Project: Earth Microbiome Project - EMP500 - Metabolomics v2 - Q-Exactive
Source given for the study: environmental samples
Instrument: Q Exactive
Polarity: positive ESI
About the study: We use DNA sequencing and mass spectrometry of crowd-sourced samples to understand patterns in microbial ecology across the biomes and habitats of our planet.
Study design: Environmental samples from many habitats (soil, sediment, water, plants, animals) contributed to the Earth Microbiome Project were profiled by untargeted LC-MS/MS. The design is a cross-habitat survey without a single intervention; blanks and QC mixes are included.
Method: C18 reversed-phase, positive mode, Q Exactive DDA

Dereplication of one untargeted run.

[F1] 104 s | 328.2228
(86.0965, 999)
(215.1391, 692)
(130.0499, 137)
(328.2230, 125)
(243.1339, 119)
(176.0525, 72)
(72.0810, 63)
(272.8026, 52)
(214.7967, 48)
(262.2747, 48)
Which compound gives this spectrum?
The ion is C16H30N3O4+.
Peak assignments: 72.0810 C4H10N+ | 86.0965 C5H12N+ | 130.0499 C5H8NO3+ loss of C11H22N2O | 215.1391 C10H19N2O3+ loss of C6H11NO | 243.1339 C11H19N2O4+ loss of C5H11N | 328.2230 C16H30N3O4+ (precursor)

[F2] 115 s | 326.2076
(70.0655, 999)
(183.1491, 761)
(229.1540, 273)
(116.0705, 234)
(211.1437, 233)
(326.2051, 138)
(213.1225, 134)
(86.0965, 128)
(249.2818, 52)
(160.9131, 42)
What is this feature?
Likely formula C16H27N3O4 ([M+H]+, ion C16H28N3O4+). Class: Carboxylic acids and derivatives.
Possible structures for C16H27N3O4 [M+H]+ (probability): Pro-Leu-Pro, CC(C)CC(NC(=O)C1CCCN1)C(=O)N1CCCC1C(=O)O: 21% | Pro-Ile-Pro, CCC(C)C(NC(=O)C1CCCN1)C(=O)N1CCCC1C(=O)O: 18% | something else: 61%
Peak assignments: 70.0655 C4H8N+ | 86.0965 C5H12N+ | 116.0705 C5H10NO2+ | 183.1491 C10H19N2O+ loss of C6H9NO3 | 211.1437 C11H19N2O2+ loss of C5H9NO2 | 213.1225 C10H17N2O3+ loss of C6H11NO | 229.1540 C11H21N2O3+ loss of C5H7NO | 326.2051 C16H28N3O4+ (precursor)

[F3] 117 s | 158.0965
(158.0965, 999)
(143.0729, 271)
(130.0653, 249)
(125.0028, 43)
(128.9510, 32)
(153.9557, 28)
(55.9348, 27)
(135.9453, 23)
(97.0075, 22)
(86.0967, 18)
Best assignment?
The ion is C11H12N+.
Peak assignments: 130.0653 C9H8N+ loss of C2H4 | 143.0729 C10H9N+• | 158.0965 C11H12N+ (precursor)

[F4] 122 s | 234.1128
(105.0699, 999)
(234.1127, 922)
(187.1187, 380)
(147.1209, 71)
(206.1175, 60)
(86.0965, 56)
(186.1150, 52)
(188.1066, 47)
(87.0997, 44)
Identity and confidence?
The ion is C13H16NO3+.
Peak assignments: 86.0965 C5H12N+ loss of C8H4O3 | 105.0699 C8H9+ loss of C5H7NO3 | 188.1066 C12H14NO+ loss of CH2O2 | 206.1175 C12H16NO2+ loss of CO | 234.1127 C13H16NO3+ (precursor)

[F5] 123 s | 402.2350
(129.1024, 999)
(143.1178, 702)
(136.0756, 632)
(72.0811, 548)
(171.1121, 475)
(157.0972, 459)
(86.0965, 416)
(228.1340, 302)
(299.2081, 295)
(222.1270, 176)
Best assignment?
Likely formula C17H31N5O6 ([M+H]+, ion C17H32N5O6+). Class: Polypeptides.
Peak assignments: 72.0811 C4H10N+ | 86.0965 C5H12N+ | 129.1024 C6H13N2O+ | 136.0756 C8H10NO+ | 143.1178 C7H15N2O+ | 157.0972 C7H13N2O2+ | 171.1121 C8H15N2O2+ | 228.1340 C10H18N3O3+ loss of C7H14N2O3 | 299.2081 C14H27N4O3+ loss of C3H5NO3

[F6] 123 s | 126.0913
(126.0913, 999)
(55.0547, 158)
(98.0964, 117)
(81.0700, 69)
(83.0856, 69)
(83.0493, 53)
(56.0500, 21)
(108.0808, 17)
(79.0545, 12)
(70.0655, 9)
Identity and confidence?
The ion is C7H12NO+.
Peak assignments: 55.0547 C4H7+ loss of C3H5NO | 56.0500 C3H6N+ loss of C4H6O | 70.0655 C4H8N+ loss of C3H4O | 79.0545 C6H7+ loss of CH5NO | 81.0700 C6H9+ loss of CH3NO | 83.0493 C5H7O+ loss of C2H5N | 83.0856 C6H11+ loss of HNCO | 98.0964 C6H12N+ loss of CO | 108.0808 C7H10N+ loss of H2O | 126.0913 C7H12NO+ (precursor)

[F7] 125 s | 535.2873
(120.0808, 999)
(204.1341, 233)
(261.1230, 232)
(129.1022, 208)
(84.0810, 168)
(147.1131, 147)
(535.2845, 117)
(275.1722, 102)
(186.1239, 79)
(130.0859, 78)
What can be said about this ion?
Likely formula C25H38N6O7 ([M+H]+, ion C25H39N6O7+). Class: Polypeptides.
Possible structures for C25H38N6O7 [M+H]+ (probability): CC(=O)NC(C)C(=O)NC(Cc1ccccc1)C(=O)NC(C)C(=O)NCC(=O)NC(CCCCN)C(=O)O (in silico): 20% | something else: 80%
Peak assignments: 84.0810 C5H10N+ | 120.0808 C8H10N+ | 129.1022 C6H13N2O+ | 130.0859 C6H12NO2+ | 147.1131 C6H15N2O2+ | 186.1239 C8H16N3O2+ | 204.1341 C8H18N3O3+ | 261.1230 C14H17N2O3+ | 275.1722 C11H23N4O4+ | 535.2845 C25H39N6O7+ (precursor)

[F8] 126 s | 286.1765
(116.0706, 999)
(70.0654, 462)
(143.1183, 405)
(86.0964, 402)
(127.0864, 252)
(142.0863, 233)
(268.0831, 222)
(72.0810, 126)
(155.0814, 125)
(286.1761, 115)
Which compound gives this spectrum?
Level 3: related to the [M+H]+ ion of H-Gly-Gly-Pro-OH, NCC(=O)NCC(=O)N1CCCC1C(=O)O, with +C4H8 (+56.0626 Da). Likely C13H23N3O4, observed as [M+H]+. The formula is firmer than the structure.
Peak assignments: 70.0654 C4H8N+ | 116.0706 C5H10NO2+ loss of C8H14N2O2 | 127.0864 C6H11N2O+ loss of C7H13NO3 | 143.1183 C7H15N2O+ loss of C6H9NO3 | 155.0814 C7H11N2O2+ loss of C6H13NO2 | 286.1761 C13H24N3O4+ (precursor)

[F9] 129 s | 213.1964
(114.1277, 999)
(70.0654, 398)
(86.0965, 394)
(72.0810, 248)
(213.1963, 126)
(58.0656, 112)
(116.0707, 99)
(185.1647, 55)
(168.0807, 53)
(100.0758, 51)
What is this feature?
The ion is C12H25N2O+.
Peak assignments: 58.0656 C3H8N+ loss of C9H17NO | 70.0654 C4H8N+ loss of C8H17NO | 72.0810 C4H10N+ loss of C8H15NO | 86.0965 C5H12N+ loss of C7H13NO | 100.0758 C5H10NO+ loss of C7H15N | 114.1277 C7H16N+ loss of C5H9NO | 185.1647 C10H21N2O+ loss of C2H4 | 213.1963 C12H25N2O+ (precursor)

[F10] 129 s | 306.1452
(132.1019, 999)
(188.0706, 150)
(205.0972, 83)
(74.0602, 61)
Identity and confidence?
Best ion formula, uncertain: C15H20N3O4+. Another ion of the same compound would help confirm this.
Peak assignments: 74.0602 C3H8NO+ | 132.1019 C6H14NO2+ loss of C9H6N2O2 | 188.0706 C11H10NO2+ loss of C4H10N2O2 | 205.0972 C11H13N2O2+ loss of C4H7NO2

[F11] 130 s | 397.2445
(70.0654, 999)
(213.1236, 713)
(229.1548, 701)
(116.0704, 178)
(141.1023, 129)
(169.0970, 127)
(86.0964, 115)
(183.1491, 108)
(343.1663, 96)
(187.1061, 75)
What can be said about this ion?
Likely formula C19H32N4O5 ([M+H]+, ion C19H33N4O5+). Class: Polypeptides.
Peak assignments: 70.0654 C4H8N+ | 86.0964 C5H12N+ | 116.0704 C5H10NO2+ | 141.1023 C7H13N2O+ | 169.0970 C8H13N2O2+ | 183.1491 C10H19N2O+ | 213.1236 C10H17N2O3+ loss of C9H16N2O2 | 229.1548 C11H21N2O3+ loss of C8H12N2O2

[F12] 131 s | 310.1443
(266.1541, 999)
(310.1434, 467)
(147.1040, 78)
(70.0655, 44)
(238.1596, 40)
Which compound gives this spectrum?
Level 4: C19H20NO3+.
Peak assignments: 70.0655 C4H8N+ | 238.1596 C17H20N+ loss of C2O3 | 266.1541 C18H20NO+ loss of CO2 | 310.1434 C19H20NO3+ (precursor)

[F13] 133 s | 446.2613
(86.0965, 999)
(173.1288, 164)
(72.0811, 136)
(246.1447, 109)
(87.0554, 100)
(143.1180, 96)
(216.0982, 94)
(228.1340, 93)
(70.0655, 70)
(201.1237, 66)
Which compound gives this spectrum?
Likely formula C19H35N5O7 ([M+H]+, ion C19H36N5O7+).
Peak assignments: 70.0655 C4H8N+ | 72.0811 C4H10N+ | 86.0965 C5H12N+ | 87.0554 C3H7N2O+ | 143.1180 C7H15N2O+ | 173.1288 C8H17N2O2+ | 201.1237 C9H17N2O3+ | 216.0982 C8H14N3O4+ | 228.1340 C10H18N3O3+ | 246.1447 C10H20N3O4+

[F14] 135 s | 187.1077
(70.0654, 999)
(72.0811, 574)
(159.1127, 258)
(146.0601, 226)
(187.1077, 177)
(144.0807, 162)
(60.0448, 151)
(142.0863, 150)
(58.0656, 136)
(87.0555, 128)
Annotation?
The ion is C8H15N2O3+. Possibly formed in the source.
Peak assignments: 58.0656 C3H8N+ loss of C5H7NO3 | 60.0448 C2H6NO+ loss of C6H9NO2 | 70.0654 C4H8N+ loss of C4H7NO3 | 72.0811 C4H10N+ loss of C4H5NO3 | 87.0555 C3H7N2O+ loss of C5H8O2 | 142.0863 C7H12NO2+ loss of CH3NO | 159.1127 C7H15N2O2+ loss of CO | 187.1077 C8H15N2O3+ (precursor)

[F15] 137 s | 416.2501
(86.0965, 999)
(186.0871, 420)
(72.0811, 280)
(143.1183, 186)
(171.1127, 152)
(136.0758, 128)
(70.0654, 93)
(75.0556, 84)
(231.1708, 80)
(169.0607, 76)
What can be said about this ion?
Likely formula C18H33N5O6 ([M+H]+, ion C18H34N5O6+).
Peak assignments: 70.0654 C4H8N+ | 72.0811 C4H10N+ | 75.0556 C2H7N2O+ | 86.0965 C5H12N+ | 136.0758 C8H10NO+ | 143.1183 C7H15N2O+ | 169.0607 C7H9N2O3+ | 171.1127 C8H15N2O2+ | 186.0871 C7H12N3O3+ | 231.1708 C11H23N2O3+ loss of C7H11N3O3

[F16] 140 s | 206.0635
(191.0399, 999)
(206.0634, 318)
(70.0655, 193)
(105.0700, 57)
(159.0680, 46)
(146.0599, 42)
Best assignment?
Level 4: C11H11NOS | [M+H]+.
Peak assignments: 70.0655 C4H8N+ loss of C7H4OS | 105.0700 C8H9+ loss of C3H3NOS | 146.0599 C9H8NO+ loss of C2H4S | 191.0399 C10H9NOS+• | 206.0634 C11H12NOS+ (precursor)

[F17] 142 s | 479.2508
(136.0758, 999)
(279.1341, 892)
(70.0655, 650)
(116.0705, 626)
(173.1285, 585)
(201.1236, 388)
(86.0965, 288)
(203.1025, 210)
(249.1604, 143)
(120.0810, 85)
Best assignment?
Likely formula C23H34N4O7 ([M+H]+, ion C23H35N4O7+).
Peak assignments: 70.0655 C4H8N+ | 86.0965 C5H12N+ | 116.0705 C5H10NO2+ | 120.0810 C8H10N+ | 136.0758 C8H10NO+ | 173.1285 C8H17N2O2+ | 201.1236 C9H17N2O3+ | 203.1025 C8H15N2O4+ | 249.1604 C14H21N2O2+ | 279.1341 C14H19N2O4+

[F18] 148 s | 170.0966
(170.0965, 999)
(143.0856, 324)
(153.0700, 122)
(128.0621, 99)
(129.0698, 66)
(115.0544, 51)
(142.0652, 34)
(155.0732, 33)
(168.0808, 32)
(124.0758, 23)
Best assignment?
The ion is C12H12N+.
Peak assignments: 115.0544 C9H7+ loss of C3H5N | 128.0621 C10H8+• | 129.0698 C10H9+ loss of C2H3N | 142.0652 C10H8N+ loss of C2H4 | 143.0856 C11H11+ loss of HCN | 153.0700 C12H9+ loss of NH3 | 170.0965 C12H12N+ (precursor)

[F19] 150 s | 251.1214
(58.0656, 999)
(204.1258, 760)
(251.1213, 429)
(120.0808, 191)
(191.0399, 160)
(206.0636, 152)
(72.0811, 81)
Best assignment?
Formula only (level 4): C13H18N2OS, [M+H]+.
Peak assignments: 58.0656 C3H8N+ loss of C10H11NOS | 72.0811 C4H10N+ loss of C9H9NOS | 120.0808 C8H10N+ loss of C5H9NOS | 191.0399 C10H9NOS+• | 204.1258 C12H16N2O+• | 206.0636 C11H12NOS+ loss of C2H7N | 251.1213 C13H19N2OS+ (precursor)

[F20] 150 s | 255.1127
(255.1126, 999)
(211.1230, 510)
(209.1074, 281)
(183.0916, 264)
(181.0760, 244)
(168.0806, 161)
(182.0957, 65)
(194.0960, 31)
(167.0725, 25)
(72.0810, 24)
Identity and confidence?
Likely formula C15H14N2O2 ([M+H]+, ion C15H15N2O2+).
Peak assignments: 168.0806 C12H10N+ loss of C3H5NO2 | 181.0760 C12H9N2+ loss of C3H6O2 | 182.0957 C13H12N+ loss of C2H3NO2 | 183.0916 C12H11N2+ loss of C3H4O2 | 194.0960 C14H12N+ loss of CH3NO2 | 209.1074 C14H13N2+ loss of CH2O2 | 211.1230 C14H15N2+ loss of CO2 | 255.1126 C15H15N2O2+ (precursor)

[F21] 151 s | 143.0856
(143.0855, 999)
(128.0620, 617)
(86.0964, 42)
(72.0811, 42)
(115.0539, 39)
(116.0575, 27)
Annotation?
The ion is C11H11+.
Peak assignments: 115.0539 C9H7+ loss of C2H4 | 128.0620 C10H8+• | 143.0855 C11H11+ (precursor)

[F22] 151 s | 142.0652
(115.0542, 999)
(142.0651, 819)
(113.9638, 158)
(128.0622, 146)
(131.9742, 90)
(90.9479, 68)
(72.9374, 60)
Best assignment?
The ion is C10H8N+.
Peak assignments: 115.0542 C9H7+ loss of HCN | 142.0651 C10H8N+ (precursor)

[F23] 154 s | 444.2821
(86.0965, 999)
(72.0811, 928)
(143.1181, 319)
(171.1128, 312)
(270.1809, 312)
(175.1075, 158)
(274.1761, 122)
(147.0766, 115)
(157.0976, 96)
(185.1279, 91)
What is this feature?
Likely formula C20H37N5O6 ([M+H]+, ion C20H38N5O6+). Class: Polypeptides.
Peak assignments: 72.0811 C4H10N+ | 86.0965 C5H12N+ | 143.1181 C7H15N2O+ | 147.0766 C5H11N2O3+ | 157.0976 C7H13N2O2+ | 171.1128 C8H15N2O2+ | 175.1075 C7H15N2O3+ | 185.1279 C9H17N2O2+ | 270.1809 C13H24N3O3+ loss of C7H14N2O3 | 274.1761 C12H24N3O4+ loss of C8H14N2O2

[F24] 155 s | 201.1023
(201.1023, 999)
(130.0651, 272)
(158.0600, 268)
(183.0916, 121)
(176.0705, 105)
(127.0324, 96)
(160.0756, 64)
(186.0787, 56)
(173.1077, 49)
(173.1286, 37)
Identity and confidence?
The ion is C12H13N2O+.
Peak assignments: 130.0651 C9H8N+ loss of C3H5NO | 158.0600 C10H8NO+ loss of C2H5N | 160.0756 C10H10NO+ loss of C2H3N | 173.1077 C11H13N2+ loss of CO | 183.0916 C12H11N2+ loss of H2O | 186.0787 C11H10N2O+• | 201.1023 C12H13N2O+ (precursor)

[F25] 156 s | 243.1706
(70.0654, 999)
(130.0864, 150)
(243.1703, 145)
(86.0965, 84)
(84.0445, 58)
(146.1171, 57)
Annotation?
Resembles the [M+H]+ spectrum of Pro-ile (CCC(C)C(NC(=O)C1CCCN1)C(=O)O, m/z 229.1547); the precursor differs by +CH2. Ion C12H23N2O3+, neutral C12H22N2O3. Suggests one more CH2 (methylated form or homolog). The link is tentative.
Peak assignments: 70.0654 C4H8N+ loss of C8H15NO3 | 84.0445 C4H6NO+ loss of C8H17NO2 | 86.0965 C5H12N+ loss of C7H11NO3 | 130.0864 C6H12NO2+ loss of C6H11NO | 146.1171 C7H16NO2+ loss of C5H7NO | 243.1703 C12H23N2O3+ (precursor)

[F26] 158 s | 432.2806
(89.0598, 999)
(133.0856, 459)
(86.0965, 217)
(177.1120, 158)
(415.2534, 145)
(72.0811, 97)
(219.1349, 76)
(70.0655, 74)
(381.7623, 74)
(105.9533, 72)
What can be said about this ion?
The ion is C18H42NO10+. Class: Organooxygen compounds.
Peak assignments: 89.0598 C4H9O2+ | 133.0856 C6H13O3+ | 177.1120 C8H17O4+ | 415.2534 C18H39O10+ loss of NH3

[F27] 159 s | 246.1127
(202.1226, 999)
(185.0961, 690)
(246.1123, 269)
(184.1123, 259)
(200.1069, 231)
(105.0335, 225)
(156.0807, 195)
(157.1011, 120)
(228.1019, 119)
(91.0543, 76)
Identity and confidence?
The ion is C14H16NO3+.
Peak assignments: 91.0543 C7H7+ loss of C7H9NO3 | 105.0335 C7H5O+ loss of C7H11NO2 | 156.0807 C11H10N+ loss of C3H6O3 | 157.1011 C12H13+ loss of C2H3NO3 | 184.1123 C13H14N+ loss of CH2O3 | 185.0961 C13H13O+ loss of CH3NO2 | 200.1069 C13H14NO+ loss of CH2O2 | 202.1226 C13H16NO+ loss of CO2 | 228.1019 C14H14NO2+ loss of H2O | 246.1123 C14H16NO3+ (precursor)

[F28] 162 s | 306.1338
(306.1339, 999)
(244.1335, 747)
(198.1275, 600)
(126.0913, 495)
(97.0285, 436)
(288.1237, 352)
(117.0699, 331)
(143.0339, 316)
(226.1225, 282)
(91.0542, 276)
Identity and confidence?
The ion is C16H20NO5+.
Peak assignments: 91.0542 C7H7+ | 97.0285 C5H5O2+ | 117.0699 C9H9+ loss of C7H11NO5 | 126.0913 C7H12NO+ loss of C9H8O4 | 143.0339 C6H7O4+ loss of C10H13NO | 198.1275 C14H16N+ loss of C2H4O5 | 226.1225 C15H16NO+ loss of CH4O4 | 244.1335 C15H18NO2+ loss of CH2O3 | 288.1237 C16H18NO4+ loss of H2O | 306.1339 C16H20NO5+ (precursor)

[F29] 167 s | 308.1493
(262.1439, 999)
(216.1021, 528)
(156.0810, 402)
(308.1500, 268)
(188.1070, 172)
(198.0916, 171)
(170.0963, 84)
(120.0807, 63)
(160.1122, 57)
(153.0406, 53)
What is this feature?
Likely formula C16H21NO5 ([M+H]+, ion C16H22NO5+). Class: Carboxylic acids and derivatives.
Peak assignments: 120.0807 C8H10N+ loss of C8H12O5 | 156.0810 C11H10N+ loss of C5H12O5 | 160.1122 C11H14N+ loss of C5H8O5 | 170.0963 C12H12N+ loss of C4H10O5 | 188.1070 C12H14NO+ loss of C4H8O4 | 198.0916 C13H12NO+ loss of C3H10O4 | 216.1021 C13H14NO2+ loss of C3H8O3 | 262.1439 C15H20NO3+ loss of CH2O2 | 308.1500 C16H22NO5+ (precursor)

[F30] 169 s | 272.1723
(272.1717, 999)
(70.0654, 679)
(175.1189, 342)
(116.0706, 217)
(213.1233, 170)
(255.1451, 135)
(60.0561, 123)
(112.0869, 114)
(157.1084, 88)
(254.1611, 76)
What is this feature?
Likely formula C11H21N5O3 ([M+H]+, ion C11H22N5O3+). Class: Carboxylic acids and derivatives.
Possible structures for C11H21N5O3 [M+H]+ (probability): NC(N)=NCCCC(N)C(=O)N1CCCC1C(=O)O: 30% | Prolylarginine, N=C(N)NCCCC(NC(=O)C1CCCN1)C(=O)O: 7% | something else: 63%
Peak assignments: 70.0654 C4H8N+ | 112.0869 C5H10N3+ loss of C6H12N2O3 | 116.0706 C5H10NO2+ loss of C6H12N4O | 157.1084 C6H13N4O+ loss of C5H9NO2 | 175.1189 C6H15N4O2+ loss of C5H7NO | 213.1233 C10H17N2O3+ loss of CH5N3 | 254.1611 C11H20N5O2+ loss of H2O | 255.1451 C11H19N4O3+ loss of NH3 | 272.1717 C11H22N5O3+ (precursor)

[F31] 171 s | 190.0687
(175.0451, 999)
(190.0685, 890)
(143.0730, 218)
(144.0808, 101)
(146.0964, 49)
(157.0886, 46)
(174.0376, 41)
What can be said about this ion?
The ion is C11H12NS+.
Peak assignments: 143.0730 C10H9N+• | 144.0808 C10H10N+ loss of CH2S | 146.0964 C10H12N+ loss of CS | 174.0376 C10H8NS+ loss of CH4 | 175.0451 C10H9NS+• | 190.0685 C11H12NS+ (precursor)

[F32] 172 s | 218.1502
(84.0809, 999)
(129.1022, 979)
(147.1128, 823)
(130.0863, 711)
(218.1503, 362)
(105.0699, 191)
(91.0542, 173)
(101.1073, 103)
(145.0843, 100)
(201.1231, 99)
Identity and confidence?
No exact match. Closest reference: C4:0 N-Acyl Lysine, CCCC(=O)NCCCCC(N)C(=O)O ([M+H]+ 217.1547), shifted by +0.9952 (+N -CH). Likely C9H19N3O3, observed as [M+H]+. The link is tentative.
Peak assignments: 84.0809 C5H10N+ loss of C4H10N2O3 | 101.1073 C5H13N2+ loss of C4H7NO3 | 129.1022 C6H13N2O+ loss of C3H7NO2 | 130.0863 C6H12NO2+ loss of C3H8N2O | 147.1128 C6H15N2O2+ loss of C3H5NO | 201.1231 C9H17N2O3+ loss of NH3 | 218.1503 C9H20N3O3+ (precursor)

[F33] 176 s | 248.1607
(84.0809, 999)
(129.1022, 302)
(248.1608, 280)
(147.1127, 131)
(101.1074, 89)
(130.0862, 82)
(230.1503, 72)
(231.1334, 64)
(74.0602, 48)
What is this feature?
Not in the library, but it fragments like Lysyl-serine (NCCCCC(N)C(=O)NC(CO)C(=O)O) offset by +14.0157 = +CH2. Ion C10H22N3O4+, neutral C10H21N3O4. Probably one more CH2 (methylated form or homolog); the site is not known.
Peak assignments: 84.0809 C5H10N+ loss of C5H12N2O4 | 101.1074 C5H13N2+ loss of C5H9NO4 | 129.1022 C6H13N2O+ loss of C4H9NO3 | 130.0862 C6H12NO2+ loss of C4H10N2O2 | 147.1127 C6H15N2O2+ loss of C4H7NO2 | 230.1503 C10H20N3O3+ loss of H2O | 231.1334 C10H19N2O4+ loss of NH3 | 248.1608 C10H22N3O4+ (precursor)

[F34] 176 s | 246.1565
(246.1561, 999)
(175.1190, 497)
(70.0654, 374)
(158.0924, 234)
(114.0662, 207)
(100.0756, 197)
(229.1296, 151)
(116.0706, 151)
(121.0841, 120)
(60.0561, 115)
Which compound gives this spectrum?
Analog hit: 2-(2-amino-5-carbamimidamidopentanamido)-3-methylpentanoic acid | CCC(C)C(NC(=O)C(N)CCCN=C(N)N)C(=O)O | [M+H]+ | delta -42.0470 | -C3H6. So [M+H]+ of C9H19N5O3. Treat the relationship as a lead only.
Peak assignments: 70.0654 C4H8N+ loss of C5H12N4O3 | 114.0662 C4H8N3O+ loss of C5H12N2O2 | 116.0706 C5H10NO2+ loss of C4H10N4O | 158.0924 C6H12N3O2+ loss of C3H8N2O | 175.1190 C6H15N4O2+ loss of C3H5NO | 229.1296 C9H17N4O3+ loss of NH3 | 246.1561 C9H20N5O3+ (precursor)

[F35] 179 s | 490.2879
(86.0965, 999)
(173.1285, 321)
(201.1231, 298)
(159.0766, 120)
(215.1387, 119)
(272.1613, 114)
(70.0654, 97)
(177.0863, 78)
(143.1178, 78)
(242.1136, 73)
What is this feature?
Likely formula C21H39N5O8 ([M+H]+, ion C21H40N5O8+).
Peak assignments: 70.0654 C4H8N+ | 86.0965 C5H12N+ | 143.1178 C7H15N2O+ | 159.0766 C6H11N2O3+ | 173.1285 C8H17N2O2+ | 177.0863 C6H13N2O4+ | 201.1231 C9H17N2O3+ | 215.1387 C10H19N2O3+ | 242.1136 C10H16N3O4+ | 272.1613 C12H22N3O4+

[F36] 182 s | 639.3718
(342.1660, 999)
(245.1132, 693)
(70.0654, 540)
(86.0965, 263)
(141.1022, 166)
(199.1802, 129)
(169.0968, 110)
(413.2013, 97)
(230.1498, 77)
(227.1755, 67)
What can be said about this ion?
Likely formula C30H50N6O9 ([M+H]+, ion C30H51N6O9+). Class: Polypeptides.
Possible structures for C30H50N6O9 [M+H]+ (probability): CCC(C)C(N)C(=O)NC(C(=O)NC(C)C(=O)N1CCCC1C(=O)N1CCCC1C(=O)NC(CCC(=O)O)C(=O)O)C(C)CC (in silico): 8% | CCC(C)C(N)C(=O)NC(CC(C)C)C(=O)NC(C)C(=O)N1CCCC1C(=O)N1CCCC1C(=O)NC(CCC(=O)O)C(=O)O (in silico): 3% | something else: 89%
Peak assignments: 70.0654 C4H8N+ | 86.0965 C5H12N+ | 141.1022 C7H13N2O+ | 169.0968 C8H13N2O2+ | 199.1802 C11H23N2O+ | 227.1755 C12H23N2O2+ | 230.1498 C10H20N3O3+ | 245.1132 C10H17N2O5+ | 342.1660 C15H24N3O6+

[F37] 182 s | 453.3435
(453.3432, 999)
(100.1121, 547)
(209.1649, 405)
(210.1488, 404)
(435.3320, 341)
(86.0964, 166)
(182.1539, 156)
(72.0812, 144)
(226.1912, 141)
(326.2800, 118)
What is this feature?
The ion is C24H45N4O4+. Class: Lactams.
Peak assignments: 72.0812 C4H10N+ | 86.0964 C5H12N+ | 100.1121 C6H14N+ | 182.1539 C11H20NO+ | 209.1649 C12H21N2O+ | 210.1488 C12H20NO2+ | 226.1912 C12H24N3O+ | 326.2800 C18H36N3O2+ loss of C6H9NO2 | 435.3320 C24H43N4O3+ loss of H2O | 453.3432 C24H45N4O4+ (precursor)

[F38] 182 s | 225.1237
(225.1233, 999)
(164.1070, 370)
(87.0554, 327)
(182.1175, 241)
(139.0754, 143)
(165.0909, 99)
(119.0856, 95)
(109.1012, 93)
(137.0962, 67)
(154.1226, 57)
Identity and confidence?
Likely formula C11H16N2O3 ([M+H]+, ion C11H17N2O3+).
Possible structures for C11H16N2O3 [M+H]+ (probability): Vinbarbital, CCC=C(C)C1(CC)C(=O)NC(=O)NC1=O: 14% | Butalbital, C=CCC1(CC(C)C)C(=O)NC(=O)NC1=O: 11% | 5-ethyl-5-[(E)-pent-2-en-3-yl]-1,3-diazinane-2,4,6-trione, CC=C(CC)C1(CC)C(=O)NC(=O)NC1=O: 4% | 5-Allyl-5-butylbarbituric acid, C=CCC1(CCCC)C(=O)NC(=O)NC1=O: 4% | something else: 67%
Peak assignments: 87.0554 C3H7N2O+ loss of C8H10O2 | 109.1012 C8H13+ loss of C3H4N2O3 | 119.0856 C9H11+ loss of C2H6N2O3 | 137.0962 C9H13O+ loss of C2H4N2O2 | 139.0754 C8H11O2+ loss of C3H6N2O | 154.1226 C9H16NO+ loss of C2HNO2 | 164.1070 C10H14NO+ loss of CH3NO2 | 165.0909 C10H13O2+ loss of CH4N2O | 182.1175 C10H16NO2+ loss of HNCO | 225.1233 C11H17N2O3+ (precursor)
